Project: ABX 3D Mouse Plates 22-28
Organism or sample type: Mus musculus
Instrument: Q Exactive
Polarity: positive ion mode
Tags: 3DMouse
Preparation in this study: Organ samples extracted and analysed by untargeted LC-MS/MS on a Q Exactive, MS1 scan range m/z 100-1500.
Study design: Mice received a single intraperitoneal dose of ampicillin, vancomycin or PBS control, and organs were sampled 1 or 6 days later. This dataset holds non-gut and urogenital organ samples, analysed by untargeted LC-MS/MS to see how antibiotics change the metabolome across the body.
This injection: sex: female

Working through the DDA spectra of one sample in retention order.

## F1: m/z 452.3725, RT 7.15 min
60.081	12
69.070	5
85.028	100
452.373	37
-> Ion formula C27H50NO4+; adduct and structure open. Class: Fatty Acyls. (p = 1.00).
Peak formulas, by exact mass: m/z 60.081 C3H10N+ | m/z 69.070 C5H9+ | m/z 85.028 C4H5O2+ | m/z 452.373 C27H50NO4+ (precursor)

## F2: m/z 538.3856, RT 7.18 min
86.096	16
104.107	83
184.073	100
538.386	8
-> LPC 19:0, C27H56NO7P, [M+H]+; lysophosphatidylcholine by its class-specific fragments. The spectrum gives chain length, not branching or attachment site.
Peak formulas, by exact mass: m/z 86.096 C5H12N+ | m/z 104.107 C5H14NO+ | m/z 184.073 C5H15NO4P+ | m/z 538.386 C27H57NO7P+ (precursor)

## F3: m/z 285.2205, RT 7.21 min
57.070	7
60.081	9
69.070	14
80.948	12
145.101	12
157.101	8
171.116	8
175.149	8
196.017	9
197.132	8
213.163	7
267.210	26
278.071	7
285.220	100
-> Ion formula C20H29O+; adduct and structure open. (p = 0.98).
Structure candidates for C20H28O [M+H]+, most likely first: 6% Cc1ccc2c(c1)CCC1C2C(O)CC2(C)C(C)CCC12 | 5% CC(C)C1=CCC(C)(C)c2ccc(C3(C)CC3CO)cc21 | 89% not listed
Peak formulas, by exact mass: m/z 57.070 C4H9+ | m/z 69.070 C5H9+ | m/z 145.101 C11H13+ | m/z 157.101 C12H13+ | m/z 171.116 C13H15+ | m/z 197.132 C15H17+ | m/z 213.163 C16H21+ | m/z 267.210 C20H27+ | m/z 285.220 C20H29O+ (precursor)

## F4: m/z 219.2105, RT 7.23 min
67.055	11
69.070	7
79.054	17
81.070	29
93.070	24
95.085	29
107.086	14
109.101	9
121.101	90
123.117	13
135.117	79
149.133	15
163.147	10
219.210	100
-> Ion formula C16H27+; adduct and structure open. (p = 1.00).
Peak formulas, by exact mass: m/z 67.055 C5H7+ | m/z 69.070 C5H9+ | m/z 79.054 C6H7+ | m/z 81.070 C6H9+ | m/z 93.070 C7H9+ | m/z 95.085 C7H11+ | m/z 107.086 C8H11+ | m/z 109.101 C8H13+ | m/z 121.101 C9H13+ | m/z 123.117 C9H15+ | m/z 135.117 C10H15+ | m/z 149.133 C11H17+ | m/z 163.147 C12H19+ | m/z 219.210 C16H27+ (precursor)

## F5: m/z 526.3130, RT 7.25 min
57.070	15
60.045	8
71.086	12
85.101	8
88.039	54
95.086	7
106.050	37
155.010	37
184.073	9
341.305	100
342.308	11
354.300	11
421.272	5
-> Level 3: C24H48NO9P | [M+H]+ | LPS 18:0 or isomer. (lysophosphatidylserine).
Peak formulas, by exact mass: m/z 95.086 C7H11+ | m/z 106.050 C3H8NO3+ | m/z 155.010 C3H8O5P+ | m/z 184.073 C5H15NO4P+ | m/z 341.305 C21H41O3+ | m/z 354.300 C21H40NO3+ | m/z 421.272 C21H42O6P+

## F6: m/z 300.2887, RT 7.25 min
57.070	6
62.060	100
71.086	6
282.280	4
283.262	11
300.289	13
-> [M+H]+, C18H37NO2, CCCCCCCCCCCCCCCC(=O)NCCO, Palmitoylethanolamide [level 2] Chain isomers are possible. Belongs to Carboximidic acids and derivatives.
Peak formulas, by exact mass: m/z 57.070 C4H9+ | m/z 62.060 C2H8NO+ | m/z 71.086 C5H11+ | m/z 282.280 C18H36NO+ | m/z 283.262 C18H35O2+ | m/z 300.289 C18H38NO2+ (precursor)

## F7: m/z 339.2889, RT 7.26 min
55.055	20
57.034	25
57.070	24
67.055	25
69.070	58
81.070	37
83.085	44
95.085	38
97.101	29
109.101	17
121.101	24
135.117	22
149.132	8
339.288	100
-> C21H39O3+; most likely C21H40O4 as [M+H-H2O]+. No structure assigned. Class: Glycerolipids. (p = 0.97).
Peak formulas, by exact mass: m/z 55.055 C4H7+ | m/z 57.034 C3H5O+ | m/z 57.070 C4H9+ | m/z 67.055 C5H7+ | m/z 69.070 C5H9+ | m/z 81.070 C6H9+ | m/z 83.085 C6H11+ | m/z 95.085 C7H11+ | m/z 97.101 C7H13+ | m/z 109.101 C8H13+ | m/z 121.101 C9H13+ | m/z 135.117 C10H15+ | m/z 149.132 C11H17+ | m/z 339.288 C21H39O3+ (precursor)

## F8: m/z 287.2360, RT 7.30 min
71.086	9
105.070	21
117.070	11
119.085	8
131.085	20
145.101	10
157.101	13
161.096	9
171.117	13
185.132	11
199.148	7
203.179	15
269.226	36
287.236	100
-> Ion formula C20H31O+; adduct and structure open. (p = 1.00).
Peak formulas, by exact mass: m/z 71.086 C5H11+ | m/z 105.070 C8H9+ | m/z 117.070 C9H9+ | m/z 119.085 C9H11+ | m/z 131.085 C10H11+ | m/z 145.101 C11H13+ | m/z 157.101 C12H13+ | m/z 161.096 C11H13O+ | m/z 171.117 C13H15+ | m/z 185.132 C14H17+ | m/z 199.148 C15H19+ | m/z 203.179 C15H23+ | m/z 269.226 C20H29+ | m/z 287.236 C20H31O+ (precursor)
